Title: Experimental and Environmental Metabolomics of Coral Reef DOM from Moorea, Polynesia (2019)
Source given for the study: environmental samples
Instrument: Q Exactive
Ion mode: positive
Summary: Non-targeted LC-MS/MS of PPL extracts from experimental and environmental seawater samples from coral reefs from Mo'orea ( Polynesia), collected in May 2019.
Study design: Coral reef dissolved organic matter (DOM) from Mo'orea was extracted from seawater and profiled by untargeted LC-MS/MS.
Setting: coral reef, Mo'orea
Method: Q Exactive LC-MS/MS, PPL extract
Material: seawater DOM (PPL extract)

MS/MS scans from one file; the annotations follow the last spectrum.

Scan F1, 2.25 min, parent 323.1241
87.044; 110 = C4H7O2+ / 216.103; 83 = C13H14NO2+ (C2H5NO4 lost) / 259.106; 67 = C11H17NO6+• / 261.124; 73 = C14H17N2O3+ (CH2O3 lost) / 263.103; 89 = C13H15N2O4+ (C2H4O2 lost) / 277.118; 207 = C14H17N2O4+ (CH2O2 lost) / 287.102; 96 = C15H15N2O4+ (2 H2O lost) / 287.136; 64 / 291.098; 87 = C14H15N2O5+ (CH4O lost) / 305.113; 452 = C15H17N2O5+ (H2O lost) / 305.150; 358 / 306.099; 105 = C15H16NO6+ (NH3 lost) / 306.141; 110 / 323.125; 999 = precursor
Scan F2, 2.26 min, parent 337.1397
85.029; 32 = C4H5O2+ / 99.044; 32 = C5H7O2+ / 176.092; 44 = C7H14NO4+ (C9H7NO2 lost) / 177.095; 53 / 273.122; 42 = C12H19NO6+• / 275.139; 55 = C15H19N2O3+ (CH2O3 lost) / 277.118; 46 = C14H17N2O4+ (C2H4O2 lost) / 291.134; 72 = C15H19N2O4+ (CH2O2 lost) / 301.118; 97 = C16H17N2O4+ (2 H2O lost) / 319.093; 45 / 319.128; 345 = C16H19N2O5+ (H2O lost) / 319.164; 42 / 320.116; 75 / 337.140; 999 = precursor
Scan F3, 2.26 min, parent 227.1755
79.055; 23 = C6H7+ (C6H16N2O2 lost) / 83.086; 19 = C6H11+ (C6H12N2O2 lost) / 96.081; 151 = C6H10N+ (C6H13NO2 lost) / 100.112; 474 = C6H14N+ (C6H9NO2 lost) / 113.107; 33 = C6H13N2+ (C6H10O2 lost) / 114.091; 118 = C6H12NO+ (C6H11NO lost) / 126.055; 31 = C6H8NO2+ (C6H15N lost) / 135.080; 18 / 163.076; 19 / 168.102; 24 = C9H14NO2+ (C3H9N lost) / 182.118; 17 / 209.130; 16 / 209.165; 302 = C12H21N2O+ (H2O lost) / 227.176; 999 = precursor
Scan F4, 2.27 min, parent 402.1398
127.039; 232 = C6H7O3+ / 275.092; 325 = C15H15O5+ (C2H9NO5 lost) / 303.087; 406 = C16H15O6+ (CH9NO4 lost) / 303.123; 331 / 321.098; 639 = C16H17O7+ (CH7NO3 lost) / 321.134; 235 / 331.081; 270 = C17H15O7+ (H9NO3 lost) / 331.118; 318 / 339.109; 392 = C16H19O8+ (CH5NO2 lost) / 349.092; 660 = C17H17O8+ (2 H2O + NH3 lost) / 349.129; 526 / 367.103; 999 = C17H19O9+ (H2O + NH3 lost) / 367.141; 391 / 385.110; 470
Scan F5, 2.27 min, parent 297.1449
124.076; 102 = C7H10NO+ (C7H11NO4 lost) / 126.091; 56 = C7H12NO+ (C7H9NO4 lost) / 233.128; 51 = C13H17N2O2+ (CH2O2 + H2O lost) / 234.113; 73 = C13H16NO3+ (CH5NO2 lost) / 235.109; 68 / 235.145; 63 = C13H19N2O2+ (CH2O3 lost) / 251.106; 61 / 251.140; 97 / 261.123; 127 = C14H17N2O3+ (2 H2O lost) / 262.107; 71 = C14H16NO4+ (H2O + NH3 lost) / 279.099; 152 / 279.134; 340 = C14H19N2O4+ (H2O lost) / 280.119; 176 = C14H18NO5+ (NH3 lost) / 297.146; 999 = precursor
Scan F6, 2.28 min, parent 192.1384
100.076; 40 = C5H10NO+ (C7H8 lost) / 119.049; 640 = C8H7O+ (C4H11N lost) / 174.091; 62 / 192.138; 999 = precursor
Scan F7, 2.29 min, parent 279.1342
83.049; 29 = C5H7O+ (C9H12N2O3 lost) / 87.044; 39 = C4H7O2+ (C10H12N2O2 lost) / 99.044; 30 = C5H7O2+ (C9H12N2O2 lost) / 111.044; 29 = C6H7O2+ (C8H12N2O2 lost) / 124.076; 27 = C7H10NO+ (C7H9NO3 lost) / 147.092; 35 = C9H11N2+ (C5H8O4 lost) / 149.023; 27 = C8H5O3+ (C6H14N2O lost) / 216.103; 30 = C13H14NO2+ (CH5NO2 lost) / 233.133; 32 / 234.112; 33 / 261.087; 37 / 261.124; 137 = C14H17N2O3+ (H2O lost) / 262.107; 57 = C14H16NO4+ (NH3 lost) / 279.135; 999 = precursor
Scan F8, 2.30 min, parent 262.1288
97.065; 237 = C6H9O+ (C5H11NO5 lost) / 123.081; 278 = C8H11O+ (C3H9NO5 lost) / 126.055; 999 = C6H8NO2+ (C5H12O4 lost) / 152.071; 542 = C8H10NO2+ (C3H10O4 lost) / 167.070; 256 = C9H11O3+ (C2H9NO3 lost) / 168.066; 572 = C8H10NO3+ (C3H10O3 lost) / 181.086; 322 = C10H13O3+ (CH7NO3 lost) / 184.097; 395 = C9H14NO3+ (C2H6O3 lost) / 209.081; 311 = C11H13O4+ (2 H2O + NH3 lost) / 220.119; 219 / 226.107; 282 = C11H16NO4+ (2 H2O lost) / 227.092; 507 = C11H15O5+ (H2O + NH3 lost) / 244.136; 320 / 245.102; 230 = C11H17O6+ (NH3 lost)
Scan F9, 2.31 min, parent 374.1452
229.086; 211 = C14H13O3+ (C2H11NO6 lost) / 231.102; 247 = C14H15O3+ (C2H9NO6 lost) / 247.097; 341 = C14H15O4+ (C2H9NO5 lost) / 275.092; 525 = C15H15O5+ (CH9NO4 lost) / 293.102; 576 = C15H17O6+ (CH7NO3 lost) / 303.087; 361 = C16H15O6+ (H9NO3 lost) / 303.123; 218 / 311.113; 403 = C15H19O7+ (CH5NO2 lost) / 321.097; 742 = C16H17O7+ (2 H2O + NH3 lost) / 321.134; 311 / 339.071; 232 / 339.108; 999 = C16H19O8+ (H2O + NH3 lost) / 339.144; 220 / 357.119; 514 = C16H21O9+ (NH3 lost)
Scan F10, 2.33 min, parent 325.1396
81.034; 725 = C5H5O+ / 140.071; 74 = C7H10NO2+ (C8H11NO4 lost) / 145.032; 162 / 163.043; 441 / 261.122; 81 / 262.108; 84 = C14H16NO4+ (CH5NO2 lost) / 275.103; 61 = C14H15N2O4+ (CH6O2 lost) / 279.134; 116 = C14H19N2O4+ (CH2O2 lost) / 289.119; 146 = C15H17N2O4+ (2 H2O lost) / 290.102; 82 = C15H16NO5+ (H2O + NH3 lost) / 307.093; 82 / 307.129; 572 = C15H19N2O5+ (H2O lost) / 308.112; 207 = C15H18NO6+ (NH3 lost) / 325.140; 999 = precursor
Scan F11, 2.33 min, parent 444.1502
299.092; 287 = C17H15O5+ (C2H11NO6 lost) / 317.102; 403 = C17H17O6+ (C2H9NO5 lost) / 327.087; 275 = C18H15O6+ (CH11NO5 lost) / 327.124; 232 / 345.098; 602 = C18H17O7+ (CH9NO4 lost) / 345.134; 283 / 363.108; 697 = C18H19O8+ (CH7NO3 lost) / 373.089; 398 / 373.134; 266 / 381.119; 342 = C18H21O9+ (CH5NO2 lost) / 391.103; 732 = C19H19O9+ (2 H2O + NH3 lost) / 391.141; 324 / 409.112; 999 = C19H21O10+ (H2O + NH3 lost) / 427.124; 446 = C19H23O11+ (NH3 lost)
Scan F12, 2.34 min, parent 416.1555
99.044; 360 = C5H7O2+ / 111.044; 309 = C6H7O2+ / 141.055; 402 = C7H9O3+ / 271.097; 309 = C16H15O4+ (C2H11NO6 lost) / 289.108; 368 = C16H17O5+ (C2H9NO5 lost) / 317.102; 597 = C17H17O6+ (CH9NO4 lost) / 335.076; 296 = C16H15O8+ (C2H11NO2 lost) / 335.113; 671 = C17H19O7+ (CH7NO3 lost) / 345.097; 424 = C18H17O7+ (H9NO3 lost) / 353.125; 354 / 363.108; 901 = C18H19O8+ (2 H2O + NH3 lost) / 381.081; 331 / 381.119; 999 = C18H21O9+ (H2O + NH3 lost) / 399.131; 422
Scan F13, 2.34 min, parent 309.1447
124.076; 49 = C7H10NO+ (C8H11NO4 lost) / 126.022; 57 / 184.097; 52 = C9H14NO3+ (C6H7NO2 lost) / 246.076; 60 = C13H12NO4+ (C2H9NO lost) / 249.125; 58 = C13H17N2O3+ (C2H4O2 lost) / 263.103; 56 = C13H15N2O4+ (C2H6O lost) / 263.139; 57 = C14H19N2O3+ (CH2O2 lost) / 273.123; 72 = C15H17N2O3+ (2 H2O lost) / 274.072; 60 / 291.099; 262 / 291.134; 350 = C15H19N2O4+ (H2O lost) / 292.082; 112 / 292.120; 89 / 309.146; 999 = precursor
Scan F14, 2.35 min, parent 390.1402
217.087; 238 = C13H13O3+ (C3H11NO7 lost) / 245.081; 264 = C14H13O4+ (C2H11NO6 lost) / 263.092; 341 = C14H15O5+ (C2H9NO5 lost) / 291.087; 639 = C15H15O6+ (CH9NO4 lost) / 291.122; 278 / 309.097; 912 = C15H17O7+ (CH7NO3 lost) / 319.081; 374 = C16H15O7+ (H9NO3 lost) / 319.118; 409 / 327.108; 453 = C15H19O8+ (CH5NO2 lost) / 337.092; 942 = C16H17O8+ (2 H2O + NH3 lost) / 337.128; 545 / 355.103; 999 = C16H19O9+ (H2O + NH3 lost) / 355.139; 328 / 373.108; 339
Scan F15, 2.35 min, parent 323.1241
87.044; 74 = C4H7O2+ / 95.049; 70 = C6H7O+ / 166.098; 100 = C10H14O2+• / 259.107; 96 / 261.124; 77 = C14H17N2O3+ (CH2O3 lost) / 263.103; 106 = C13H15N2O4+ (C2H4O2 lost) / 277.119; 208 = C14H17N2O4+ (CH2O2 lost) / 287.102; 126 = C15H15N2O4+ (2 H2O lost) / 291.098; 122 = C14H15N2O5+ (CH4O lost) / 305.113; 505 = C15H17N2O5+ (H2O lost) / 305.150; 320 / 306.098; 137 = C15H16NO6+ (NH3 lost) / 306.140; 111 / 323.125; 999 = precursor
Scan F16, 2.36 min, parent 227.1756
79.054; 18 = C6H7+ (C6H16N2O2 lost) / 96.081; 176 = C6H10N+ (C6H13NO2 lost) / 100.112; 86 = C6H14N+ (C6H9NO2 lost) / 113.107; 34 = C6H13N2+ (C6H10O2 lost) / 114.091; 134 = C6H12NO+ (C6H11NO lost) / 115.075; 9 / 126.055; 8 / 209.165; 246 = C12H21N2O+ (H2O lost) / 227.176; 999 = precursor
Scan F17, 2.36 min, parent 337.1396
83.049; 32 = C5H7O+ / 273.120; 44 = C12H19NO6+• / 274.108; 31 = C15H16NO4+ (CH5NO2 lost) / 275.139; 47 = C15H19N2O3+ (CH2O3 lost) / 277.118; 42 = C14H17N2O4+ (C2H4O2 lost) / 291.133; 60 = C15H19N2O4+ (CH2O2 lost) / 301.118; 119 = C16H17N2O4+ (2 H2O lost) / 305.113; 33 = C15H17N2O5+ (CH4O lost) / 319.092; 43 / 319.129; 350 = C16H19N2O5+ (H2O lost) / 319.164; 47 / 320.116; 72 / 320.160; 36 / 337.140; 999 = precursor
Scan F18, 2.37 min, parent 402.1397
141.055; 250 = C7H9O3+ / 275.092; 342 = C15H15O5+ (C2H9NO5 lost) / 285.113; 250 / 303.087; 491 = C16H15O6+ (CH9NO4 lost) / 303.123; 371 / 321.097; 791 = C16H17O7+ (CH7NO3 lost) / 321.134; 247 / 331.118; 370 / 339.108; 460 = C16H19O8+ (CH5NO2 lost) / 349.092; 664 = C17H17O8+ (2 H2O + NH3 lost) / 349.129; 498 / 367.103; 999 = C17H19O9+ (H2O + NH3 lost) / 367.141; 458 / 385.111; 547
Scan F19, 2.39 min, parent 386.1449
85.029; 545 = C4H5O2+ / 87.044; 350 = C4H7O2+ / 97.029; 261 = C5H5O2+ / 99.044; 416 = C5H7O2+ / 111.044; 357 = C6H7O2+ / 287.092; 308 = C16H15O5+ (CH9NO4 lost) / 305.102; 504 = C16H17O6+ (CH7NO3 lost) / 323.115; 368 / 333.098; 587 = C17H17O7+ (2 H2O + NH3 lost) / 333.134; 342 / 351.109; 999 = C17H19O8+ (H2O + NH3 lost) / 351.145; 265 / 369.119; 743 = C17H21O9+ (NH3 lost) / 386.148; 231 = precursor
Scan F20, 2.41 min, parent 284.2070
87.044; 225 = C4H7O2+ (C8H23NO4 lost) / 89.060; 591 = C4H9O2+ (C8H21NO4 lost) / 103.039; 999 = C4H7O3+ (C8H23NO3 lost) / 103.075; 290 = C5H11O2+ (C7H19NO4 lost) / 119.070; 136 = C5H11O3+ (C7H19NO3 lost) / 133.086; 502 = C6H13O3+ (C6H17NO3 lost) / 147.065; 141 = C6H11O4+ (C6H19NO2 lost) / 191.092; 115 / 221.102; 443 / 239.149; 836 = C10H23O6+ (C2H7N lost) / 248.129; 94 / 266.103; 185 / 266.141; 91 / 267.134; 110

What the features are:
F1 (323.1241): The ion is C15H19N2O6+.
F2 (337.1397): Ion C16H21N2O6+, likely [M+H]+ of C16H20N2O6; structure open. Estimated probability 0.77.
F3 (227.1755): The ion is C12H23N2O2+. Estimated probability 0.99.
F4 (402.1398): Ion C17H24NO10+, likely [M+NH4]+ of C17H20O10; structure open.
F5 (297.1449): The ion is C14H21N2O5+.
F6 (192.1384): The ion is C12H18NO+. Likely class: Benzene and substituted derivatives.
F7 (279.1342): The ion is C14H19N2O4+.
F8 (262.1288): The ion is C11H20NO6+.
F9 (374.1452): Ion C16H24NO9+, likely [M+NH4]+ of C16H20O9; structure open.
F10 (325.1396): The ion is C15H21N2O6+.
F11 (444.1502): Ion C19H26NO11+, likely [M+NH4]+ of C19H22O11; structure open.
F12 (416.1555): Ion C18H26NO10+, likely [M+NH4]+ of C18H22O10; structure open. Estimated probability 0.95.
F13 (309.1447): The ion is C15H21N2O5+. Estimated probability 0.99.
F14 (390.1402): Ion C16H24NO10+, likely [M+NH4]+ of C16H20O10; structure open.
F15 (323.1241): The ion is C15H19N2O6+.
F16 (227.1756): The ion is C12H23N2O2+.
F17 (337.1396): Ion C16H21N2O6+, likely [M+H]+ of C16H20N2O6; structure open.
F18 (402.1397): Ion C17H24NO10+, likely [M+NH4]+ of C17H20O10; structure open.
F19 (386.1449): The ion is C17H24NO9+.
F20 (284.2070): Ion C12H30NO6+, likely [M+NH4]+ of C12H26O6; structure open. Estimated probability 0.90.
